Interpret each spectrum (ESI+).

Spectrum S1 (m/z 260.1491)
73.0291	100	C3H5O2+
83.0861	4	C6H11+
88.0399	24	C3H6NO2+
89.0600	3
135.0652	33	C5H11O4+
170.1175	38	C9H16NO2+ loss of C3H6O3
-> Ion C12H22NO5+, likely [M+H]+ of C12H21NO5; structure open. Confidence 0.97. Eluted at 6.8 min.

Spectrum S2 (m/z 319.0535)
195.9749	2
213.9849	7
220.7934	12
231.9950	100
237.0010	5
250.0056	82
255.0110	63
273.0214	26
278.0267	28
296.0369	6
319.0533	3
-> No confident match or formula. Eluted at 7.6 min.

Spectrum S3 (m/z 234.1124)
56.0502	9	C3H6N+
74.0243	6	C2H4NO2+
100.0398	16	C4H6NO2+
107.9602	6
117.0700	5	C9H9+
135.0805	39	C9H11O+ loss of C4H5NO2
145.0647	9	C10H9O+ loss of C3H7NO2
145.1012	10	C11H13+ loss of C2H3NO3
147.0804	15	C10H11O+ loss of C3H5NO2
155.0854	8	C12H11+ loss of CH5NO3
161.0960	28	C11H13O+ loss of C2H3NO2
173.0961	64	C12H13O+ loss of CH3NO2
208.8115	4
234.1125	100	precursor
-> Ion C13H16NO3+, likely [M+H]+ of C13H15NO3; structure open. Confidence 0.93. Eluted at 7.7 min.

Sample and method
Sample metadata: method: laboratory 8; run type: blank
Title: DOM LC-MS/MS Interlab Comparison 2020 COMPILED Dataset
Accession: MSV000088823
